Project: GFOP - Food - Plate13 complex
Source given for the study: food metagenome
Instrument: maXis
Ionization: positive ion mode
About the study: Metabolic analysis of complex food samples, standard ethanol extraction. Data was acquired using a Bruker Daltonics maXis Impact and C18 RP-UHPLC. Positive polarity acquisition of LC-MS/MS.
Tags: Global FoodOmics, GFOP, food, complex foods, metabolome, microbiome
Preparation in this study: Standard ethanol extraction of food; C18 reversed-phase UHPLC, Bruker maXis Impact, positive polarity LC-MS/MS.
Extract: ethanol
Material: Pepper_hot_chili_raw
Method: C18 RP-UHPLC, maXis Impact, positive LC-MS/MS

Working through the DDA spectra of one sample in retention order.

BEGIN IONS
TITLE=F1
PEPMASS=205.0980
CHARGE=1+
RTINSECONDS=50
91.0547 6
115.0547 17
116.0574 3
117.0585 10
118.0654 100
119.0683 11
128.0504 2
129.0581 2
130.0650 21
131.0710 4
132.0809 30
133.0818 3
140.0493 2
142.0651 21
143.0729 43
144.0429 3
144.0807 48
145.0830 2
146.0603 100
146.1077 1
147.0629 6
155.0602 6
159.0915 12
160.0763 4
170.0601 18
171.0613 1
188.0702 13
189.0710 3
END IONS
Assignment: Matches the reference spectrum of Tryptophan. Formula C11H12N2O2, ion [M+H]+, structure NC(Cc1c[nH]c2ccccc12)C(=O)O.
Fragment ions: 188.0702 C11H10NO2+ (NH3 lost); 170.0601 C11H8NO+ (H2O + NH3 lost); 159.0915 C10H11N2+ tryptophan immonium; 146.0603 C9H8NO+ (C2H5NO lost); 144.0807 C10H10N+ (CH3NO2 lost); 143.0729 C10H9N+•; 142.0651 C10H8N+ (CH5NO2 lost); 132.0809 C9H10N+ (C2H3NO2 lost); 130.0650 C9H8N+ indolylmethyl (quinolinium); 118.0654 C8H8N+ (C3H5NO2 lost); 115.0547 C9H7+ (C2H6N2O2 lost); 91.0547 C7H7+

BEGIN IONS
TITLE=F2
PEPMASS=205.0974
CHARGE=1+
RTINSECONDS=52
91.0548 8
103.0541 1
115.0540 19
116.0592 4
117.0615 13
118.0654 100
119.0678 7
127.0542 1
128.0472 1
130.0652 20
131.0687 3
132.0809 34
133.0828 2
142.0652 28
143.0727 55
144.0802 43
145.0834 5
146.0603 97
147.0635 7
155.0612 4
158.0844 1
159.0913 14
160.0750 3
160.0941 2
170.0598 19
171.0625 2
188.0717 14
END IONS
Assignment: Putatively Tryptophan (C11H12N2O2, [M+H]+): NC(Cc1c[nH]c2ccccc12)C(=O)O.
Fragment ions: 188.0717 C11H10NO2+ (NH3 lost); 170.0598 C11H8NO+ (H2O + NH3 lost); 159.0913 C10H11N2+ tryptophan immonium; 146.0603 C9H8NO+ (C2H5NO lost); 144.0802 C10H10N+ (CH3NO2 lost); 143.0727 C10H9N+•; 142.0652 C10H8N+ (CH5NO2 lost); 132.0809 C9H10N+ (C2H3NO2 lost); 130.0652 C9H8N+ indolylmethyl (quinolinium); 127.0542 C10H7+ (CH6N2O2 lost); 118.0654 C8H8N+ (C3H5NO2 lost); 115.0540 C9H7+ (C2H6N2O2 lost); 91.0548 C7H7+

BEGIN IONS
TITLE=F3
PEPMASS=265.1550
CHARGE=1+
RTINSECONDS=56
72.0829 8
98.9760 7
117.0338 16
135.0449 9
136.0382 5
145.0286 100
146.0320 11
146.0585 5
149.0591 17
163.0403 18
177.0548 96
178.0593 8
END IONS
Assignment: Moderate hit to Feruloylputrescine, COc1cc(C=CC(=O)NCCCCN)ccc1O; C14H20N2O3 as [M+H]+. The formula is firmer than the structure.
Fragment ions: 177.0548 C10H9O3+ (C4H12N2 lost); 145.0286 C9H5O2+; 135.0449 C8H7O2+; 117.0338 C8H5O+

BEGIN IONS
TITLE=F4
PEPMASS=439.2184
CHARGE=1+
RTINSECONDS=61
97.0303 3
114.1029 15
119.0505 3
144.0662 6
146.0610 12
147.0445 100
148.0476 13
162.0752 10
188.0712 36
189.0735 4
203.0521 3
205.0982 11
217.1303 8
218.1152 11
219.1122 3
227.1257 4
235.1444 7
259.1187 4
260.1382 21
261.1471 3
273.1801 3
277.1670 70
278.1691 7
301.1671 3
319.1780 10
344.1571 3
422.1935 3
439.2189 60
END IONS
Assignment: C20H31N4O7+; most likely C20H30N4O7 as [M+H]+. No structure assigned.
Fragment ions: 439.2189 precursor; 277.1670 C14H21N4O2+; 235.1444 C13H19N2O2+; 218.1152 C8H16N3O4+; 217.1303 C8H17N4O3+; 205.0982 C11H13N2O2+; 188.0712 C11H10NO2+; 147.0445 C9H7O2+; 146.0610 C9H8NO+; 144.0662 C6H10NO3+; 114.1029 C5H12N3+
Possible structures for C20H30N4O7 [M+H]+ (probability): 0.18 N=C(N)NCCCCNC(=O)C=Cc1ccc(OC2OC(CO)C(O)C(O)C2O)cc1 (in silico); 0.03 N=C(N)NCCCCNC(=O)C=Cc1ccccc1OC1OC(CO)C(O)C(O)C1O (in silico); 0.79 none of these

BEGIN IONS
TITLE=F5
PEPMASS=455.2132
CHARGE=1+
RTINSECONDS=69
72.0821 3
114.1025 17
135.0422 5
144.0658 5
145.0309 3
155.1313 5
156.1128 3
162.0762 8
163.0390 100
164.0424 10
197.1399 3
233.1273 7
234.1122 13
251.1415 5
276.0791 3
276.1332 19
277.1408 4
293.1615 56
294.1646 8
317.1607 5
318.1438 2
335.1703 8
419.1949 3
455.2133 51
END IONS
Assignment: C20H31N4O8+; most likely C20H30N4O8 as [M+H]+. No structure assigned.
Fragment ions: 455.2133 precursor; 293.1615 C14H21N4O3+; 277.1408 C11H21N2O6+; 251.1415 C13H19N2O3+; 163.0390 C9H7O3+; 162.0762 C6H12NO4+; 144.0658 C6H10NO3+; 114.1025 C5H12N3+

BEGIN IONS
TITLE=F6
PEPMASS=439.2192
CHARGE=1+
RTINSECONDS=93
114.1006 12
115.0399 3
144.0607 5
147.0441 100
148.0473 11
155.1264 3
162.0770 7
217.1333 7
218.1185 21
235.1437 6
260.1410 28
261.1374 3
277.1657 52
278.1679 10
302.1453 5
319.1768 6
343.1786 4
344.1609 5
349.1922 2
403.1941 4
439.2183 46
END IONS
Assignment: C20H31N4O7+; most likely C20H30N4O7 as [M+H]+. No structure assigned.
Fragment ions: 439.2183 precursor; 344.1609 C18H22N3O4+ (C2H9NO3 lost); 260.1410 C14H18N3O2+; 235.1437 C13H19N2O2+; 218.1185 C13H16NO2+; 217.1333 C13H17N2O+; 162.0770 C6H12NO4+; 147.0441 C9H7O2+
Possible structures for C20H30N4O7 [M+H]+ (probability): 0.15 N=C(NCCCCNC(=O)C=Cc1ccc(O)cc1)NC1OC(CO)C(O)C(O)C1O (in silico); 0.85 none of these

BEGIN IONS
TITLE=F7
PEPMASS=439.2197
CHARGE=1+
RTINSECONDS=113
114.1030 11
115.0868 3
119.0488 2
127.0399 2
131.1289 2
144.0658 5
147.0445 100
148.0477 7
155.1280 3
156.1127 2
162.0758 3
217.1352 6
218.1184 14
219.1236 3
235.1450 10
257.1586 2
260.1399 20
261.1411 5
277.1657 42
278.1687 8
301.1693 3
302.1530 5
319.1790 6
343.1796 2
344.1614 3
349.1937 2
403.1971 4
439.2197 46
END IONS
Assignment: C20H31N4O7+; most likely C20H30N4O7 as [M+H]+. No structure assigned.
Fragment ions: 439.2197 precursor; 319.1790 C16H23N4O3+; 260.1399 C14H18N3O2+; 235.1450 C13H19N2O2+; 218.1184 C13H16NO2+; 217.1352 C13H17N2O+; 147.0445 C9H7O2+; 144.0658 C6H10NO3+; 114.1030 C5H12N3+
Possible structures for C20H30N4O7 [M+H]+ (probability): 0.15 N=C(NCCCCNC(=O)C=Cc1ccc(O)cc1)NC1OC(CO)C(O)C(O)C1O (in silico); 0.85 none of these

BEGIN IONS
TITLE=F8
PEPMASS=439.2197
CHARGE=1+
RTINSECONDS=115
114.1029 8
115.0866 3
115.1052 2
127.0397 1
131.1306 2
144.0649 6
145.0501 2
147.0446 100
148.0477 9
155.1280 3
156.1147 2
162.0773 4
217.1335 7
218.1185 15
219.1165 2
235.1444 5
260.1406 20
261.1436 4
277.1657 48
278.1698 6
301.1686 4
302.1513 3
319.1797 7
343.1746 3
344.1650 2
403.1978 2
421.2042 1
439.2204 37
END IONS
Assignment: C20H31N4O7+; most likely C20H30N4O7 as [M+H]+. No structure assigned. Likely class: Cinnamic acids and derivatives.
Fragment ions: 439.2204 precursor; 260.1406 C14H18N3O2+; 235.1444 C13H19N2O2+; 218.1185 C13H16NO2+; 217.1335 C13H17N2O+; 162.0773 C6H12NO4+; 147.0446 C9H7O2+; 114.1029 C5H12N3+
Possible structures for C20H30N4O7 [M+H]+ (probability): 0.15 N=C(NCCCCNC(=O)C=Cc1ccc(O)cc1)NC1OC(CO)C(O)C(O)C1O (in silico); 0.85 none of these

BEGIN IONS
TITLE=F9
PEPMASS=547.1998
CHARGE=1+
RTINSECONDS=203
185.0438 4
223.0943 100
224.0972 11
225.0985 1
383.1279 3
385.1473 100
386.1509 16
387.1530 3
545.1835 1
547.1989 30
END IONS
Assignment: C22H36NaO14+; most likely C22H36O14 as [M+Na]+. No structure assigned.
Fragment ions: 547.1989 precursor; 385.1473 C16H26NaO9+; 223.0943 C10H16NaO4+

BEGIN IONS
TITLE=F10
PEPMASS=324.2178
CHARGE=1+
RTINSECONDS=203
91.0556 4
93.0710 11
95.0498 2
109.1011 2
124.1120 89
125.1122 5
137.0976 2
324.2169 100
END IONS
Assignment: C18H30NO4+; most likely C18H29NO4 as [M+H]+. No structure assigned.
Fragment ions: 324.2169 precursor; 124.1120 C8H14N+; 93.0710 C7H9+; 91.0556 C7H7+
Possible structures for C18H29NO4 [M+H]+ (probability): 0.16 CN1C2CCC1CC(OC(=O)C1C(O)C(O)C3CC1C3(C)C)C2; 0.84 none of these

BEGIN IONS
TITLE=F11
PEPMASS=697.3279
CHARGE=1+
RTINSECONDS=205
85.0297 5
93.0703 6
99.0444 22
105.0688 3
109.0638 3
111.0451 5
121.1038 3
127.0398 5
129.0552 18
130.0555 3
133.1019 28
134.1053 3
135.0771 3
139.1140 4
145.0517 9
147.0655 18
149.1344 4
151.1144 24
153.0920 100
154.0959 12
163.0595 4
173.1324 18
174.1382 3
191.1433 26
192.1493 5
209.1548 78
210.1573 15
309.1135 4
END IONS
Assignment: The ion is C31H53O17+.
Fragment ions: 309.1135 C19H17O4+; 209.1548 C13H21O2+; 191.1433 C13H19O+; 173.1324 C13H17+; 153.0920 C9H13O2+; 147.0655 C6H11O4+; 133.1019 C10H13+; 129.0552 C6H9O3+; 127.0398 C6H7O3+; 111.0451 C6H7O2+; 99.0444 C5H7O2+; 93.0703 C7H9+; 85.0297 C4H5O2+

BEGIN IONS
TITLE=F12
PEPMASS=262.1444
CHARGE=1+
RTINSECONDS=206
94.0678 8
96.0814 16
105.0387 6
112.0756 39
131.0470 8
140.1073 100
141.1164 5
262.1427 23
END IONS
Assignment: C15H20NO3+; most likely C15H19NO3 as [M+H]+. No structure assigned.
Fragment ions: 262.1427 precursor; 140.1073 C8H14NO+; 112.0756 C6H10NO+; 96.0814 C6H10N+
Possible structures for C15H19NO3 [M+H]+ (probability): 0.19 CN1C2CC(OC(=O)c3ccccc3)CC1C(O)C2; 0.10 CN1C2CC(O)CC1C(OC(=O)c1ccccc1)C2; 0.71 none of these

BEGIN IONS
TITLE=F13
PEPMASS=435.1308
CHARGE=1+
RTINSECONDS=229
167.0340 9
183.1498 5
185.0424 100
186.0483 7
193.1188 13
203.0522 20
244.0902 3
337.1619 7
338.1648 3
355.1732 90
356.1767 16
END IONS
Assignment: C16H28NaO10S+; most likely C16H28O10S as [M+Na]+. No structure assigned.
Fragment ions: 355.1732 C16H28NaO7+ (SO3 lost); 337.1619 C16H26NaO6+ (H2O4S lost); 167.0340 C8H7O4+

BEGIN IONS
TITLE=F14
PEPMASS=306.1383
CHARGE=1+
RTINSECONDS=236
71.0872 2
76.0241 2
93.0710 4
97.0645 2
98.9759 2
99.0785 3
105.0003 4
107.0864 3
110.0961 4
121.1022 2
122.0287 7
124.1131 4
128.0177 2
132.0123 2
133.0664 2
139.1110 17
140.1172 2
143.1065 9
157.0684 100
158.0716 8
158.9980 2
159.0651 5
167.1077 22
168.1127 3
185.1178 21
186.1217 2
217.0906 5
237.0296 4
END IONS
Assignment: The ion is C13H24NO5S+.
Fragment ions: 217.0906 C10H17O3S+ (C3H7NO2 lost); 185.1178 C10H17O3+; 167.1077 C10H15O2+; 159.0651 C7H11O4+; 157.0684 C8H13OS+; 143.1065 C8H15O2+; 122.0287 C3H8NO2S+; 93.0710 C7H9+

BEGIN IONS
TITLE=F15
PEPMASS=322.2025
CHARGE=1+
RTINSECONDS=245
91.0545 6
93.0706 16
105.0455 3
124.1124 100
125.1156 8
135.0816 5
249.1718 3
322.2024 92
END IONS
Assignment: C18H28NO4+; most likely C18H27NO4 as [M+H]+. No structure assigned.
Fragment ions: 322.2024 precursor; 135.0816 C9H11O+; 124.1124 C8H14N+; 93.0706 C7H9+; 91.0545 C7H7+

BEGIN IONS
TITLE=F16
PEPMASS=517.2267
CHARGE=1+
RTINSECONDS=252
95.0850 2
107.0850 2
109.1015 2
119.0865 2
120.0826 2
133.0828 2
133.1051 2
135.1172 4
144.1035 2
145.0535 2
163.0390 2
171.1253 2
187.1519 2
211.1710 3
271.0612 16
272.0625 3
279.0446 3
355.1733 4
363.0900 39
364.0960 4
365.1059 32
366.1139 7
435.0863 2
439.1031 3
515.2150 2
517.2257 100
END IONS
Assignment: C22H38NaO12+; most likely C22H38O12 as [M+Na]+. No structure assigned.
Fragment ions: 517.2257 precursor; 365.1059 C12H22NaO11+; 363.0900 C12H20NaO11+; 355.1733 C16H28NaO7+; 271.0612 C15H11O5+; 211.1710 C13H23O2+; 163.0390 C9H7O3+; 135.1172 C10H15+; 119.0865 C9H11+; 109.1015 C8H13+; 107.0850 C8H11+; 95.0850 C7H11+

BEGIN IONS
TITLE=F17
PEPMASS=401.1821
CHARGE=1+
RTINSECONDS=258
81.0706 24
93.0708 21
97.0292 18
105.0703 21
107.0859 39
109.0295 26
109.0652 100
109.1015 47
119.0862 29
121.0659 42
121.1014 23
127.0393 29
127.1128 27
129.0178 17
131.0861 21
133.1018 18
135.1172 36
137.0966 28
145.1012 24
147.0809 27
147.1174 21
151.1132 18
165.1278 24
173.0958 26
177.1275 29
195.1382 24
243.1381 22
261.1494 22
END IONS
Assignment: The ion is C19H29O9+.
Fragment ions: 261.1494 C16H21O3+; 243.1381 C16H19O2+; 195.1382 C12H19O2+; 177.1275 C12H17O+; 173.0958 C12H13O+; 165.1278 C11H17O+; 151.1132 C10H15O+; 147.1174 C11H15+; 147.0809 C10H11O+; 145.1012 C11H13+; 137.0966 C9H13O+; 135.1172 C10H15+; 133.1018 C10H13+; 131.0861 C10H11+; 129.0178 C5H5O4+; 127.1128 C8H15O+; 127.0393 C6H7O3+; 121.1014 C9H13+; 121.0659 C8H9O+; 119.0862 C9H11+; 109.1015 C8H13+; 109.0652 C7H9O+; 109.0295 C6H5O2+; 107.0859 C8H11+; 105.0703 C8H9+; 97.0292 C5H5O2+; 93.0708 C7H9+; 81.0706 C6H9+

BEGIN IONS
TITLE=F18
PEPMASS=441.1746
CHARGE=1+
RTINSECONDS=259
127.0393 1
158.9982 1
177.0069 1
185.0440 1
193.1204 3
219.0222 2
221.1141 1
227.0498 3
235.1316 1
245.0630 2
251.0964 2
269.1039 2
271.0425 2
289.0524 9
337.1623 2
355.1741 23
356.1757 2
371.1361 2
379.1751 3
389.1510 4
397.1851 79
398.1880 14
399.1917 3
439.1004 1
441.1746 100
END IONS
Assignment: C19H30NaO10+; most likely C19H30O10 as [M+Na]+. No structure assigned.
Fragment ions: 441.1746 precursor; 397.1851 C18H30NaO8+ (CO2 lost); 355.1741 C16H28NaO7+ (C3H2O3 lost); 289.0524 C9H14NaO9+

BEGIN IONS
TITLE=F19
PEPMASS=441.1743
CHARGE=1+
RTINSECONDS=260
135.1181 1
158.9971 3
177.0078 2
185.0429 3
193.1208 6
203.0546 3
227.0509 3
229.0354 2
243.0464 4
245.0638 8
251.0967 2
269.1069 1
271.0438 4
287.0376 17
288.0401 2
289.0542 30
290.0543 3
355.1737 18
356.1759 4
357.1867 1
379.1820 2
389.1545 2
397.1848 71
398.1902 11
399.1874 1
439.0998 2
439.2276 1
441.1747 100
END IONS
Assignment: C19H30NaO10+; most likely C19H30O10 as [M+Na]+. No structure assigned.
Fragment ions: 441.1747 precursor; 397.1848 C18H30NaO8+ (CO2 lost); 355.1737 C16H28NaO7+ (C3H2O3 lost); 289.0542 C9H14NaO9+; 287.0376 C9H12NaO9+; 271.0438 C9H12NaO8+; 245.0638 C8H14NaO7+; 193.1208 C10H18NaO2+; 185.0429 C6H10NaO5+
Possible structures for C19H30O10 [M+Na]+ (probability): 0.17 CC(C)C1=CC(OC2OC(COC(=O)CC(=O)O)C(O)C(O)C2O)C(C)(O)CC1; 0.05 C=CC(C)(O)CCC=C(C)COC1OC(COC(=O)CC(=O)O)C(O)C(O)C1O (in silico); 0.78 none of these

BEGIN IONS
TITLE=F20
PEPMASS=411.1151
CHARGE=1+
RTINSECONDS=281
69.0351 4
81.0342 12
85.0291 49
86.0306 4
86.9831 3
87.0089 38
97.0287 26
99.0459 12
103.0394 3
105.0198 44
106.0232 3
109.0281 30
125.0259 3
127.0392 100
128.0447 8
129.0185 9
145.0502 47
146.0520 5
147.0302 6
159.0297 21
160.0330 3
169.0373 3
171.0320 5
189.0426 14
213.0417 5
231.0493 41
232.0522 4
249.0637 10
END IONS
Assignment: Best ion formula, uncertain: C15H23O13+.
Fragment ions: 231.0493 C9H11O7+; 213.0417 C9H9O6+; 159.0297 C6H7O5+; 147.0302 C5H7O5+; 145.0502 C6H9O4+; 129.0185 C5H5O4+; 127.0392 C6H7O3+; 109.0281 C6H5O2+; 105.0198 C3H5O4+; 97.0287 C5H5O2+; 87.0089 C3H3O3+; 85.0291 C4H5O2+; 81.0342 C5H5O+
Possible structures for C15H24O14 [M+H-H2O]+ (probability): 0.11 O=C(O)CC(=O)OCC1OC(OC2C(CO)OC(O)C(O)C2O)C(O)C(O)C1O (in silico); 0.06 O=C(O)CC(=O)OCC1OC(OCC2OC(O)C(O)C(O)C2O)C(O)C(O)C1O (in silico); 0.83 none of these
